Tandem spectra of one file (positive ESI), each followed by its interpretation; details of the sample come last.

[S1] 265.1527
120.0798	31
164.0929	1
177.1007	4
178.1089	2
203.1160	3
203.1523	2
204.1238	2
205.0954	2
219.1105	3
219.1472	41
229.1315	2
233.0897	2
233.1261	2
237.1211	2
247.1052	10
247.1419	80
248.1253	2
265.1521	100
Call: Ion C14H21N2O3+, likely [M+H]+ of C14H20N2O3; structure open. Likely class: Carboxylic acids and derivatives. (p = 0.96). Elutes at 2.4 min.
Assigned peaks: m/z 120.0798 C8H10N+ (C6H11NO3 lost) | m/z 177.1007 C10H13N2O+ (C4H8O2 lost) | m/z 219.1472 C13H19N2O+ (CH2O2 lost) | m/z 247.1419 C14H19N2O2+ (H2O lost) | m/z 265.1521 C14H21N2O3+ (precursor)

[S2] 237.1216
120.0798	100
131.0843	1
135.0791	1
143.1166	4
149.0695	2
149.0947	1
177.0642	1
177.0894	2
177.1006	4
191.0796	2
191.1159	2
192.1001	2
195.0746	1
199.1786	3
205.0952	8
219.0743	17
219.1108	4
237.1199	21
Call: Composition C12H17N2O3+; not identified further. Likely class: Carboxylic acids and derivatives. (p = 1.00). Elutes at 2.4 min.
Assigned peaks: m/z 120.0798 C8H10N+ (C4H7NO3 lost) | m/z 205.0952 C11H13N2O2+ (CH4O lost) | m/z 237.1199 C12H17N2O3+ (precursor)

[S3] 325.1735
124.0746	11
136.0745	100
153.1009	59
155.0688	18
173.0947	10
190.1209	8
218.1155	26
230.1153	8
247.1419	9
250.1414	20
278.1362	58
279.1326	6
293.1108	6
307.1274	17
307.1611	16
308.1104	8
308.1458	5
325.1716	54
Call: Composition C16H25N2O5+; not identified further. (p = 0.98). Elutes at 2.4 min.
Assigned peaks: m/z 124.0746 C7H10NO+ | m/z 136.0745 C8H10NO+ (C8H15NO4 lost) | m/z 153.1009 C8H13N2O+ (C8H12O4 lost) | m/z 155.0688 C8H11O3+ (C8H14N2O2 lost) | m/z 173.0947 C12H13O+ (C4H12N2O4 lost) | m/z 190.1209 C12H16NO+ (C4H9NO4 lost) | m/z 218.1155 C13H16NO2+ (C3H9NO3 lost) | m/z 230.1153 C14H16NO2+ (C2H9NO3 lost) | m/z 247.1419 C14H19N2O2+ (C2H6O3 lost) | m/z 250.1414 C14H20NO3+ (C2H5NO2 lost) | m/z 278.1362 C15H20NO4+ (CH5NO lost) | m/z 279.1326 C14H19N2O4+ (C2H6O lost) | m/z 308.1458 C16H22NO5+ (NH3 lost) | m/z 325.1716 C16H25N2O5+ (precursor)

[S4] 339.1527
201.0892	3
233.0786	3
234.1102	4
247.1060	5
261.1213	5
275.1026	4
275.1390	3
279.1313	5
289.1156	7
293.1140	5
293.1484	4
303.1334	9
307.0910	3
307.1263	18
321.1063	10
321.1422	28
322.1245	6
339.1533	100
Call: Composition C16H23N2O6+; not identified further. (p = 0.99). Elutes at 2.5 min.
Assigned peaks: m/z 201.0892 C13H13O2+ (C3H10N2O4 lost) | m/z 233.0786 C13H13O4+ (C3H10N2O2 lost) | m/z 234.1102 C13H16NO3+ (C3H7NO3 lost) | m/z 247.1060 C13H15N2O3+ (C3H8O3 lost) | m/z 261.1213 C14H17N2O3+ (C2H6O3 lost) | m/z 279.1313 C14H19N2O4+ (C2H4O2 lost) | m/z 289.1156 C15H17N2O4+ (CH6O2 lost) | m/z 307.1263 C15H19N2O5+ (CH4O lost) | m/z 321.1422 C16H21N2O5+ (H2O lost) | m/z 339.1533 C16H23N2O6+ (precursor)

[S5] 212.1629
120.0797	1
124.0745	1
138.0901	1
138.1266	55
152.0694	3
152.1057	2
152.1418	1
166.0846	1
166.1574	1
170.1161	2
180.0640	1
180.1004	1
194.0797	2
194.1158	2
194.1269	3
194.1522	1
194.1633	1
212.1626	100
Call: Composition C12H22NO2+; not identified further. (p = 1.00). Elutes at 2.5 min.
Assigned peaks: m/z 138.1266 C9H16N+ (C3H6O2 lost) | m/z 212.1626 C12H22NO2+ (precursor)

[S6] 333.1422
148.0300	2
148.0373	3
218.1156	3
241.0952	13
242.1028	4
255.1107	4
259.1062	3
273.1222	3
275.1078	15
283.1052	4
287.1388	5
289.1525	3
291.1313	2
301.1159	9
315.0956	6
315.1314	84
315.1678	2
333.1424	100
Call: Composition C17H21N2O5+; not identified further. (p = 1.00). Elutes at 2.5 min.
Assigned peaks: m/z 241.0952 C14H13N2O2+ (C3H8O3 lost) | m/z 255.1107 C15H15N2O2+ (C2H6O3 lost) | m/z 283.1052 C16H15N2O3+ (CH6O2 lost) | m/z 301.1159 C16H17N2O4+ (CH4O lost) | m/z 315.1314 C17H19N2O4+ (H2O lost) | m/z 333.1424 C17H21N2O5+ (precursor)

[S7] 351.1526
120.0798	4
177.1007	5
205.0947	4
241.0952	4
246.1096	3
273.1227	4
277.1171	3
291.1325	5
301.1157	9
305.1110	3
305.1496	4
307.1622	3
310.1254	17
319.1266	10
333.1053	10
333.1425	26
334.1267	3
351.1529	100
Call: Tentative composition C17H23N2O6+. (p = 0.78). Elutes at 2.5 min.
Assigned peaks: m/z 120.0798 C8H10N+ | m/z 177.1007 C10H13N2O+ (C7H10O5 lost) | m/z 205.0947 C11H13N2O2+ (C6H10O4 lost) | m/z 241.0952 C14H13N2O2+ (C3H10O4 lost) | m/z 246.1096 C14H16NO3+ (C3H7NO3 lost) | m/z 291.1325 C15H19N2O4+ (C2H4O2 lost) | m/z 301.1157 C16H17N2O4+ (CH6O2 lost) | m/z 305.1110 C15H17N2O5+ (C2H6O lost) | m/z 307.1622 C16H23N2O4+ (CO2 lost) | m/z 310.1254 C15H20NO6+ (C2H3N lost) | m/z 319.1266 C16H19N2O5+ (CH4O lost) | m/z 333.1425 C17H21N2O5+ (H2O lost) | m/z 334.1267 C17H20NO6+ (NH3 lost) | m/z 351.1529 C17H23N2O6+ (precursor)

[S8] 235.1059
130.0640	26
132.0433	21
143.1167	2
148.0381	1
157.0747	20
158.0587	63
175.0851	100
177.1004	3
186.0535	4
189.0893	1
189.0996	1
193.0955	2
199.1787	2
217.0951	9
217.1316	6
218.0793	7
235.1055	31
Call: Ion C12H15N2O3+, likely [M+H]+ of C12H14N2O3; structure open. (p = 0.93). Elutes at 2.5 min.
Assigned peaks: m/z 130.0640 C9H8N+ (C3H7NO3 lost) | m/z 132.0433 C8H6NO+ (C4H9NO2 lost) | m/z 157.0747 C10H9N2+ (C2H6O3 lost) | m/z 158.0587 C10H8NO+ (C2H7NO2 lost) | m/z 175.0851 C10H11N2O+ (C2H4O2 lost) | m/z 217.0951 C12H13N2O2+ (H2O lost) | m/z 218.0793 C12H12NO3+ (NH3 lost) | m/z 235.1055 C12H15N2O3+ (precursor)
Chance of each structure for C12H14N2O3 [M+H]+: COC(=O)C(N)CC1C(=O)Nc2ccccc21 (in silico), p=0.15 | COC(=O)CC1c2ccccc2NC(=O)C1N, p=0.05 | COC(=O)C1CC2c3ccccc3NOC2N1, p=0.05 | COC(=O)C1CC2(O)c3ccccc3NC2N1, p=0.05 | none of these, p=0.70

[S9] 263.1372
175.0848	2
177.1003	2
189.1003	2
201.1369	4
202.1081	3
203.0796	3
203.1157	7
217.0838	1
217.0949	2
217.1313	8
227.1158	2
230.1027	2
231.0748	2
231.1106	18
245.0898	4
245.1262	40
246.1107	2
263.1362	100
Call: Composition C14H19N2O3+; not identified further. (p = 1.00). Elutes at 2.5 min.
Assigned peaks: m/z 175.0848 C10H11N2O+ (C4H8O2 lost) | m/z 177.1003 C10H13N2O+ (C4H6O2 lost) | m/z 189.1003 C11H13N2O+ (C3H6O2 lost) | m/z 201.1369 C13H17N2+ (CH2O3 lost) | m/z 203.0796 C11H11N2O2+ (C3H8O lost) | m/z 203.1157 C12H15N2O+ (C2H4O2 lost) | m/z 217.0949 C12H13N2O2+ (C2H6O lost) | m/z 217.1313 C13H17N2O+ (CH2O2 lost) | m/z 227.1158 C14H15N2O+ (2 H2O lost) | m/z 231.1106 C13H15N2O2+ (CH4O lost) | m/z 245.1262 C14H17N2O2+ (H2O lost) | m/z 263.1362 C14H19N2O3+ (precursor)

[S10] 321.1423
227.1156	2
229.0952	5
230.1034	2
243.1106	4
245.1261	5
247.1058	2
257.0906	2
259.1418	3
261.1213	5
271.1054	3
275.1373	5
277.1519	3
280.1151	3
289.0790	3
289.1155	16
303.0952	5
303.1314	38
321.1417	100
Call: Composition C16H21N2O5+; not identified further. (p = 1.00). Elutes at 2.5 min.
Assigned peaks: m/z 227.1156 C14H15N2O+ (C2H6O4 lost) | m/z 229.0952 C13H13N2O2+ (C3H8O3 lost) | m/z 243.1106 C14H15N2O2+ (C2H6O3 lost) | m/z 245.1261 C14H17N2O2+ (C2H4O3 lost) | m/z 247.1058 C13H15N2O3+ (C3H6O2 lost) | m/z 257.0906 C14H13N2O3+ (C2H8O2 lost) | m/z 259.1418 C15H19N2O2+ (CH2O3 lost) | m/z 261.1213 C14H17N2O3+ (C2H4O2 lost) | m/z 271.1054 C15H15N2O3+ (CH6O2 lost) | m/z 275.1373 C15H19N2O3+ (CH2O2 lost) | m/z 277.1519 C15H21N2O3+ (CO2 lost) | m/z 280.1151 C14H18NO5+ (C2H3N lost) | m/z 289.1155 C15H17N2O4+ (CH4O lost) | m/z 303.1314 C16H19N2O4+ (H2O lost) | m/z 321.1417 C16H21N2O5+ (precursor)

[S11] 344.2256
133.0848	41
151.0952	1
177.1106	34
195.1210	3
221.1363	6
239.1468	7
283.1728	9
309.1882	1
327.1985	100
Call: [M+NH4]+ of C14H30O8: heptaethylene glycol, OCCOCCOCCOCCOCCOCCOCCO. Likely class: Organooxygen compounds. (p = 0.98). Elutes at 2.6 min.
Assigned peaks: m/z 133.0848 C6H13O3+ | m/z 177.1106 C8H17O4+ (C6H17NO4 lost) | m/z 239.1468 C10H23O6+ (C4H11NO2 lost) | m/z 283.1728 C12H27O7+ (C2H7NO lost) | m/z 327.1985 C14H31O8+ (NH3 lost)
Chance of each structure for C14H30O8 [M+NH4]+: heptaethylene glycol, OCCOCCOCCOCCOCCOCCOCCO, p=0.98 | none of these, p=0.02

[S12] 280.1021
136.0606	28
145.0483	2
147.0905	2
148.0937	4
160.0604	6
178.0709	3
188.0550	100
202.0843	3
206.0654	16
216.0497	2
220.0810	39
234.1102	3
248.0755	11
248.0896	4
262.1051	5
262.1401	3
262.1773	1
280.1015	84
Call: Ion C11H14N5O4+, likely [M+H]+ of C11H13N5O4; structure open. Likely class: Carboxylic acids and derivatives. (p = 0.97). Elutes at 2.6 min.
Assigned peaks: m/z 136.0606 C5H6N5+ (C6H8O4 lost) | m/z 160.0604 C7H6N5+ (C4H8O4 lost) | m/z 188.0550 C8H6N5O+ (C3H8O3 lost) | m/z 206.0654 C8H8N5O2+ (C3H6O2 lost) | m/z 220.0810 C9H10N5O2+ (C2H4O2 lost) | m/z 248.0755 C10H10N5O3+ (CH4O lost) | m/z 280.1015 C11H14N5O4+ (precursor)
Chance of each structure for C11H13N5O4 [M+H]+: COC(=O)CC(Nc1ncnc2nc[nH]c12)C(=O)OC (in silico), p=0.17 | none of these, p=0.83

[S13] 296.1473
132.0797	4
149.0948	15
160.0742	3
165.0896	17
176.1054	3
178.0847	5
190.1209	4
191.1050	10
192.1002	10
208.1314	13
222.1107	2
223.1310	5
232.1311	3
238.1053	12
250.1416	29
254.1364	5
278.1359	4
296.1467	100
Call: Ion C15H22NO5+, likely [M+H]+ of C15H21NO5; structure open. (p = 0.88). Elutes at 2.6 min.
Assigned peaks: m/z 132.0797 C9H10N+ (C6H12O5 lost) | m/z 149.0948 C10H13O+ (C5H9NO4 lost) | m/z 160.0742 C10H10NO+ (C5H12O4 lost) | m/z 165.0896 C10H13O2+ (C5H9NO3 lost) | m/z 176.1054 C11H14NO+ (C4H8O4 lost) | m/z 178.0847 C10H12NO2+ (C5H10O3 lost) | m/z 190.1209 C12H16NO+ (C3H6O4 lost) | m/z 191.1050 C12H15O2+ (C3H7NO3 lost) | m/z 192.1002 C11H14NO2+ (C4H8O3 lost) | m/z 208.1314 C12H18NO2+ (C3H4O3 lost) | m/z 222.1107 C12H16NO3+ (C3H6O2 lost) | m/z 223.1310 C13H19O3+ (C2H3NO2 lost) | m/z 232.1311 C14H18NO2+ (CH2O2 + H2O lost) | m/z 238.1053 C12H16NO4+ (C3H6O lost) | m/z 250.1416 C14H20NO3+ (CH2O2 lost) | m/z 254.1364 C13H20NO4+ (C2H2O lost) | m/z 278.1359 C15H20NO4+ (H2O lost) | m/z 296.1467 C15H22NO5+ (precursor)

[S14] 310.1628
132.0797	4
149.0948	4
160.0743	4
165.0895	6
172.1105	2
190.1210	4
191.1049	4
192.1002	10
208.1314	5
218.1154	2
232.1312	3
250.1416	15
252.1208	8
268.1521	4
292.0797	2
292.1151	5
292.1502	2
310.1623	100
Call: Composition C16H24NO5+; not identified further. (p = 0.99). Elutes at 2.6 min.
Assigned peaks: m/z 132.0797 C9H10N+ (C7H14O5 lost) | m/z 149.0948 C10H13O+ (C6H11NO4 lost) | m/z 160.0743 C10H10NO+ (C6H14O4 lost) | m/z 165.0895 C10H13O2+ (C6H11NO3 lost) | m/z 172.1105 C12H14N+ (C4H10O5 lost) | m/z 190.1210 C12H16NO+ (C4H8O4 lost) | m/z 191.1049 C12H15O2+ (C4H9NO3 lost) | m/z 192.1002 C11H14NO2+ (C5H10O3 lost) | m/z 208.1314 C12H18NO2+ (C4H6O3 lost) | m/z 218.1154 C13H16NO2+ (C3H8O3 lost) | m/z 232.1312 C14H18NO2+ (C2H6O3 lost) | m/z 250.1416 C14H20NO3+ (C2H4O2 lost) | m/z 252.1208 C13H18NO4+ (C3H6O lost) | m/z 268.1521 C14H22NO4+ (C2H2O lost) | m/z 310.1623 C16H24NO5+ (precursor)

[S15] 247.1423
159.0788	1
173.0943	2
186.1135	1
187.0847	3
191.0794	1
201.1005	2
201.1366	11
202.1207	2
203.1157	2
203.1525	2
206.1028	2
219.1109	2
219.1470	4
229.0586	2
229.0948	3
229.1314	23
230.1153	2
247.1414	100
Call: Composition C14H19N2O2+; not identified further. (p = 0.99). Elutes at 2.6 min.
Assigned peaks: m/z 159.0788 C11H11O+ (C3H8N2O lost) | m/z 173.0943 C12H13O+ (C2H6N2O lost) | m/z 187.0847 C11H11N2O+ (C3H8O lost) | m/z 191.0794 C10H11N2O2+ (C4H8 lost) | m/z 201.1005 C12H13N2O+ (C2H6O lost) | m/z 201.1366 C13H17N2+ (CH2O2 lost) | m/z 202.1207 C13H16NO+ (CH3NO lost) | m/z 203.1157 C12H15N2O+ (C2H4O lost) | m/z 203.1525 C13H19N2+ (CO2 lost) | m/z 219.1109 C12H15N2O2+ (C2H4 lost) | m/z 219.1470 C13H19N2O+ (CO lost) | m/z 229.1314 C14H17N2O+ (H2O lost) | m/z 230.1153 C14H16NO2+ (NH3 lost) | m/z 247.1414 C14H19N2O2+ (precursor)

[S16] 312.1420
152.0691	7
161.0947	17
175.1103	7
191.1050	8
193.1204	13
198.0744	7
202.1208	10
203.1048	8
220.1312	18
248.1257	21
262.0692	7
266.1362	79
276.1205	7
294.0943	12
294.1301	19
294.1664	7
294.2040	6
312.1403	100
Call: Level 3: C15H21NO6 | [M+H]+ | 3-Pyrrolidineacetic acid, 2-carboxy-4-[(1Z,3E,5R)-5-carboxy-1-methyl-1,3-hexadien-1-yl]-, (2S,3S,4S)- or isomer | CC(=CC=CC(C)C(=O)O)C1CNC(C(=O)O)C1CC(=O)O. (Organic acids and derivatives > Carboxylic acids and derivatives). Elutes at 2.7 min.
Assigned peaks: m/z 152.0691 C8H10NO2+ (C7H12O4 lost) | m/z 161.0947 C11H13O+ (C4H9NO5 lost) | m/z 175.1103 C12H15O+ (C3H7NO5 lost) | m/z 191.1050 C12H15O2+ (C3H7NO4 lost) | m/z 193.1204 C12H17O2+ (C3H5NO4 lost) | m/z 198.0744 C9H12NO4+ (C6H10O2 lost) | m/z 202.1208 C13H16NO+ (C2H6O5 lost) | m/z 203.1048 C13H15O2+ (C2H7NO4 lost) | m/z 220.1312 C13H18NO2+ (C2H4O4 lost) | m/z 248.1257 C14H18NO3+ (CH2O2 + H2O lost) | m/z 266.1362 C14H20NO4+ (CH2O2 lost) | m/z 276.1205 C15H18NO4+ (2 H2O lost) | m/z 294.1301 C15H20NO5+ (H2O lost) | m/z 312.1403 C15H22NO6+ (precursor)

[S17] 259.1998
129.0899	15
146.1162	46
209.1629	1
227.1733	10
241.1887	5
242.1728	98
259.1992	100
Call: Ion C13H27N2O3+, likely [M+H]+ of C13H26N2O3; structure open. Likely class: Fatty Acyls. (p = 0.99). Elutes at 2.8 min.
Assigned peaks: m/z 129.0899 C7H13O2+ (C6H14N2O lost) | m/z 146.1162 C7H16NO2+ (C6H11NO lost) | m/z 227.1733 C12H23N2O2+ (CH4O lost) | m/z 241.1887 C13H25N2O2+ (H2O lost) | m/z 242.1728 C13H24NO3+ (NH3 lost) | m/z 259.1992 C13H27N2O3+ (precursor)
Chance of each structure for C13H26N2O3 [M+H]+: methyl 6-(6-aminohexanoylamino)hexanoate, COC(=O)CCCCCNC(=O)CCCCCN (in silico), p=0.21 | none of these, p=0.79

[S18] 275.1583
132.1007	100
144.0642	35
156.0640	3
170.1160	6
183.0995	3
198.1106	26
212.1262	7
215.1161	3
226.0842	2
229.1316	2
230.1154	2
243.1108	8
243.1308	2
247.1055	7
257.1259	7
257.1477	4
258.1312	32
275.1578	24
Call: Ion C12H23N2O5+, likely [M+H]+ of C12H22N2O5; structure open. Likely class: Carboxylic acids and derivatives. (p = 0.98). Elutes at 2.8 min.
Assigned peaks: m/z 132.1007 C6H14NO2+ (C6H9NO3 lost) | m/z 144.0642 C6H10NO3+ (C6H13NO2 lost) | m/z 170.1160 C9H16NO2+ (C3H7NO3 lost) | m/z 198.1106 C10H16NO3+ (C2H7NO2 lost) | m/z 212.1262 C11H18NO3+ (CH5NO2 lost) | m/z 258.1312 C12H20NO5+ (NH3 lost) | m/z 275.1578 C12H23N2O5+ (precursor)

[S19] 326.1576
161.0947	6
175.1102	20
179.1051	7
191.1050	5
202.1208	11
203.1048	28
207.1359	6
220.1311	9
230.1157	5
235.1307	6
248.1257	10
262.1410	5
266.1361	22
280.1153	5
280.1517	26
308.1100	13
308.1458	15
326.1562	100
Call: Ion C16H24NO6+, likely [M+H]+ of C16H23NO6; structure open. Likely class: Carboxylic acids and derivatives. (p = 0.91). Elutes at 2.8 min.
Assigned peaks: m/z 161.0947 C11H13O+ (C5H11NO5 lost) | m/z 175.1102 C12H15O+ (C4H9NO5 lost) | m/z 179.1051 C11H15O2+ (C5H9NO4 lost) | m/z 191.1050 C12H15O2+ (C4H9NO4 lost) | m/z 202.1208 C13H16NO+ (C3H8O5 lost) | m/z 203.1048 C13H15O2+ (C3H9NO4 lost) | m/z 207.1359 C13H19O2+ (C3H5NO4 lost) | m/z 220.1311 C13H18NO2+ (C3H6O4 lost) | m/z 230.1157 C14H16NO2+ (C2H8O4 lost) | m/z 235.1307 C14H19O3+ (C2H5NO3 lost) | m/z 248.1257 C14H18NO3+ (C2H6O3 lost) | m/z 262.1410 C15H20NO3+ (CH2O2 + H2O lost) | m/z 266.1361 C14H20NO4+ (C2H4O2 lost) | m/z 280.1153 C14H18NO5+ (C2H6O lost) | m/z 280.1517 C15H22NO4+ (CH2O2 lost) | m/z 308.1458 C16H22NO5+ (H2O lost) | m/z 326.1562 C16H24NO6+ (precursor)
Chance of each structure for C16H23NO6 [M+H]+: COC(=O)CC1C(C(C)=CC=CC(C)C(=O)O)CNC1C(=O)O (in silico), p=0.09 | CC(=CC=CC(C)(C)C(=O)O)C1CNC(C(=O)O)C1CC(=O)O, p=0.06 | COC(=O)C(C)C=CC=C(C)C1CNC(C(=O)O)C1CC(=O)O (in silico), p=0.03 | none of these, p=0.82

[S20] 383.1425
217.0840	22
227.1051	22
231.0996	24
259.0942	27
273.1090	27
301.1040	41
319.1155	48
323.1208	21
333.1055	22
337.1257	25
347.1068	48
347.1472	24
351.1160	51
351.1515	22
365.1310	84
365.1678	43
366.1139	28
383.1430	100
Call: Formula only (level 4): C17H22N2O8, [M+H]+. Elutes at 2.8 min.
Assigned peaks: m/z 217.0840 C13H13O3+ (C4H10N2O5 lost) | m/z 227.1051 C15H15O2+ (C2H8N2O6 lost) | m/z 231.0996 C14H15O3+ (C3H8N2O5 lost) | m/z 259.0942 C15H15O4+ (C2H8N2O4 lost) | m/z 273.1090 C16H17O4+ (CH6N2O4 lost) | m/z 323.1208 C15H19N2O6+ (C2H4O2 lost) | m/z 333.1055 C16H17N2O6+ (CH6O2 lost) | m/z 351.1160 C16H19N2O7+ (CH4O lost) | m/z 365.1310 C17H21N2O7+ (H2O lost) | m/z 366.1139 C17H20NO8+ (NH3 lost) | m/z 383.1430 C17H23N2O8+ (precursor)

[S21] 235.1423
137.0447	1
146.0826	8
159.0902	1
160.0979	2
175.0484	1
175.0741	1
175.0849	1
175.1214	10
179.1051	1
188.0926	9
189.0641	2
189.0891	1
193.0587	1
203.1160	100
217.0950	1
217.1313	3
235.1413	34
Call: Ion C13H19N2O2+, likely [M+H]+ of C13H18N2O2; structure open. (p = 0.73). Elutes at 2.9 min.
Assigned peaks: m/z 175.1214 C11H15N2+ (C2H4O2 lost) | m/z 203.1160 C12H15N2O+ (CH4O lost) | m/z 235.1413 C13H19N2O2+ (precursor)

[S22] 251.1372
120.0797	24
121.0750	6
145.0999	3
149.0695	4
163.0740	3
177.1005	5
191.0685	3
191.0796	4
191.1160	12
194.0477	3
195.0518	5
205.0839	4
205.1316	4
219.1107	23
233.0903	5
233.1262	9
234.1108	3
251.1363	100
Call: Formula only (level 4): ion C13H19N2O3+; adduct uncertain. Elutes at 2.9 min.
Assigned peaks: m/z 120.0797 C8H10N+ (C5H9NO3 lost) | m/z 121.0750 C7H9N2+ (C6H10O3 lost) | m/z 145.0999 C11H13+ (C2H6N2O3 lost) | m/z 149.0695 C8H9N2O+ (C5H10O2 lost) | m/z 163.0740 C10H11O2+ (C3H8N2O lost) | m/z 177.1005 C10H13N2O+ (C3H6O2 lost) | m/z 191.0685 C11H11O3+ (C2H8N2 lost) | m/z 191.0796 C10H11N2O2+ (C3H8O lost) | m/z 191.1160 C11H15N2O+ (C2H4O2 lost) | m/z 205.0839 C12H13O3+ (CH6N2 lost) | m/z 205.1316 C12H17N2O+ (CH2O2 lost) | m/z 219.1107 C12H15N2O2+ (CH4O lost) | m/z 233.1262 C13H17N2O2+ (H2O lost) | m/z 234.1108 C13H16NO3+ (NH3 lost) | m/z 251.1363 C13H19N2O3+ (precursor)

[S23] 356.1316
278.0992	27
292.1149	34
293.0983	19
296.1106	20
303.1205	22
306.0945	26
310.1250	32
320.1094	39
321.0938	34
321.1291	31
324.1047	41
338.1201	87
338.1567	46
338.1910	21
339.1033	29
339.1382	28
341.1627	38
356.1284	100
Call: Composition C16H22NO8+; not identified further. (p = 0.99). Elutes at 2.9 min.
Assigned peaks: m/z 278.0992 C14H16NO5+ (C2H6O3 lost) | m/z 292.1149 C15H18NO5+ (CH2O2 + H2O lost) | m/z 296.1106 C14H18NO6+ (C2H4O2 lost) | m/z 306.0945 C15H16NO6+ (CH6O2 lost) | m/z 310.1250 C15H20NO6+ (CH2O2 lost) | m/z 320.1094 C16H18NO6+ (2 H2O lost) | m/z 321.0938 C16H17O7+ (H2O + NH3 lost) | m/z 324.1047 C15H18NO7+ (CH4O lost) | m/z 338.1201 C16H20NO7+ (H2O lost) | m/z 339.1033 C16H19O8+ (NH3 lost) | m/z 356.1284 C16H22NO8+ (precursor)

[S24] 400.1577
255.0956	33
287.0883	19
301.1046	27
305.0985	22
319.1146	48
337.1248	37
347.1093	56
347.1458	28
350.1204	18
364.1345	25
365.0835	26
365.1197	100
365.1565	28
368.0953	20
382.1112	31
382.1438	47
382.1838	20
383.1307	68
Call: Ion C18H26NO9+, likely [M+NH4]+ of C18H22O9; structure open. (p = 0.96). Elutes at 2.9 min.
Assigned peaks: m/z 287.0883 C16H15O5+ (C2H11NO4 lost) | m/z 301.1046 C17H17O5+ (CH9NO4 lost) | m/z 305.0985 C16H17O6+ (C2H9NO3 lost) | m/z 319.1146 C17H19O6+ (CH7NO3 lost) | m/z 337.1248 C17H21O7+ (CH5NO2 lost) | m/z 347.1093 C18H19O7+ (2 H2O + NH3 lost) | m/z 350.1204 C17H20NO7+ (CH6O2 lost) | m/z 365.1197 C18H21O8+ (H2O + NH3 lost) | m/z 383.1307 C18H23O9+ (NH3 lost)

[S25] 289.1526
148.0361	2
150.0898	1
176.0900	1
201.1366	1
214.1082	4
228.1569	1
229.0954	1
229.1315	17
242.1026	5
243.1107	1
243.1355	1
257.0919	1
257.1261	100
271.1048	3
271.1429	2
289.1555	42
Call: Composition C16H21N2O3+; not identified further. (p = 1.00). Elutes at 2.9 min.
Assigned peaks: m/z 229.1315 C14H17N2O+ (C2H4O2 lost) | m/z 257.1261 C15H17N2O2+ (CH4O lost) | m/z 289.1555 C16H21N2O3+ (precursor)

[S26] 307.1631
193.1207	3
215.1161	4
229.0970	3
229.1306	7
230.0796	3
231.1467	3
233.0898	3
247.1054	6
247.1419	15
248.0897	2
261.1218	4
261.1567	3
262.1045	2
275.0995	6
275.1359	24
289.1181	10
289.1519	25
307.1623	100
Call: Ion C16H23N2O4+, likely [M+H]+ of C16H22N2O4; structure open. (p = 0.86). Elutes at 2.9 min.
Assigned peaks: m/z 193.1207 C12H17O2+ (C4H6N2O2 lost) | m/z 215.1161 C13H15N2O+ (C3H8O3 lost) | m/z 229.1306 C14H17N2O+ (C2H6O3 lost) | m/z 230.0796 C13H12NO3+ (C3H11NO lost) | m/z 231.1467 C14H19N2O+ (C2H4O3 lost) | m/z 233.0898 C12H13N2O3+ (C4H10O lost) | m/z 247.1054 C13H15N2O3+ (C3H8O lost) | m/z 247.1419 C14H19N2O2+ (C2H4O2 lost) | m/z 248.0897 C13H14NO4+ (C3H9N lost) | m/z 261.1218 C14H17N2O3+ (C2H6O lost) | m/z 261.1567 C15H21N2O2+ (CH2O2 lost) | m/z 262.1045 C14H16NO4+ (C2H7N lost) | m/z 275.1359 C15H19N2O3+ (CH4O lost) | m/z 289.1519 C16H21N2O3+ (H2O lost) | m/z 307.1623 C16H23N2O4+ (precursor)

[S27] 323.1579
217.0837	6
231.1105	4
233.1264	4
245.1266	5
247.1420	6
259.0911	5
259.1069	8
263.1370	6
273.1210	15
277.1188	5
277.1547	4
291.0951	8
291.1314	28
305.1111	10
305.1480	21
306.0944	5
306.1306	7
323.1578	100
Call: Composition C16H23N2O5+; not identified further. (p = 0.99). Elutes at 3.0 min.
Assigned peaks: m/z 217.0837 C13H13O3+ (C3H10N2O2 lost) | m/z 231.1105 C13H15N2O2+ (C3H8O3 lost) | m/z 233.1264 C13H17N2O2+ (C3H6O3 lost) | m/z 245.1266 C14H17N2O2+ (C2H6O3 lost) | m/z 247.1420 C14H19N2O2+ (C2H4O3 lost) | m/z 263.1370 C14H19N2O3+ (C2H4O2 lost) | m/z 273.1210 C15H17N2O3+ (CH6O2 lost) | m/z 291.1314 C15H19N2O4+ (CH4O lost) | m/z 305.1480 C16H21N2O4+ (H2O lost) | m/z 306.1306 C16H20NO5+ (NH3 lost) | m/z 323.1578 C16H23N2O5+ (precursor)

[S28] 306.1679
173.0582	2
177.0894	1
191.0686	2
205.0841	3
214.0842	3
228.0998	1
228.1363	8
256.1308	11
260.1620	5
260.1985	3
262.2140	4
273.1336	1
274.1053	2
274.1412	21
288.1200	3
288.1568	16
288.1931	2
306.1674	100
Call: Ion C17H24NO4+, likely [M+H]+ of C17H23NO4; structure open. (p = 0.88). Elutes at 3.0 min.
Assigned peaks: m/z 173.0582 C11H9O2+ (C6H15NO2 lost) | m/z 177.0894 C11H13O2+ (C6H11NO2 lost) | m/z 191.0686 C11H11O3+ (C6H13NO lost) | m/z 205.0841 C12H13O3+ (C5H11NO lost) | m/z 228.0998 C14H14NO2+ (C3H10O2 lost) | m/z 228.1363 C15H18NO+ (C2H6O3 lost) | m/z 256.1308 C16H18NO2+ (CH6O2 lost) | m/z 260.1620 C16H22NO2+ (CH2O2 lost) | m/z 274.1412 C16H20NO3+ (CH4O lost) | m/z 288.1568 C17H22NO3+ (H2O lost) | m/z 306.1674 C17H24NO4+ (precursor)
Chance of each structure for C17H23NO4 [M+H]+: COC1CC=C2CCN3CCCC4(O)COC(=O)C=C4C23C1, p=0.20 | COC1CC=C2CCN3CCCC4(CO)OC(=O)C=C4C23C1, p=0.06 | CCC1=CC2CC3(OC(=O)C=C13)C1CCC(C(OC)OC)N21, p=0.04 | COC(=O)CCC1CC2=CC(=O)OC23CC1N1CCCCC13 (in silico), p=0.03 | none of these, p=0.67

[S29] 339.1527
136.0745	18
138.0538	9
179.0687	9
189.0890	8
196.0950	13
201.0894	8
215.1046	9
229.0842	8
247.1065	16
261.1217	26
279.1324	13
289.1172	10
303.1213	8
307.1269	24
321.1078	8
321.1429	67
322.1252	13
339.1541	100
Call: Ion C16H23N2O6+, likely [M+H]+ of C16H22N2O6; structure open. Likely class: Carboxylic acids and derivatives. (p = 0.85). Elutes at 3.0 min.
Assigned peaks: m/z 136.0745 C8H10NO+ | m/z 138.0538 C7H8NO2+ | m/z 179.0687 C10H11O3+ (C6H12N2O3 lost) | m/z 189.0890 C12H13O2+ (C4H10N2O4 lost) | m/z 196.0950 C10H14NO3+ (C6H9NO3 lost) | m/z 201.0894 C13H13O2+ (C3H10N2O4 lost) | m/z 215.1046 C14H15O2+ (C2H8N2O4 lost) | m/z 229.0842 C14H13O3+ (C2H10N2O3 lost) | m/z 247.1065 C13H15N2O3+ (C3H8O3 lost) | m/z 261.1217 C14H17N2O3+ (C2H6O3 lost) | m/z 279.1324 C14H19N2O4+ (C2H4O2 lost) | m/z 307.1269 C15H19N2O5+ (CH4O lost) | m/z 321.1429 C16H21N2O5+ (H2O lost) | m/z 322.1252 C16H20NO6+ (NH3 lost) | m/z 339.1541 C16H23N2O6+ (precursor)

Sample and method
Listed for the study as a whole: Synechococcus, environmental samples
MS platform: Orbitrap Fusion
Preparation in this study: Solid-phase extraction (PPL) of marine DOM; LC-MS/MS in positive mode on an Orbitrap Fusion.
This injection: material: algal extract diluted in marine DOM; method: positive mode MS2, Orbitrap Fusion
Data set: DOM Interlab-LCMS 2021 - lab20
Tags: DOM, Inter-Lab study
MassIVE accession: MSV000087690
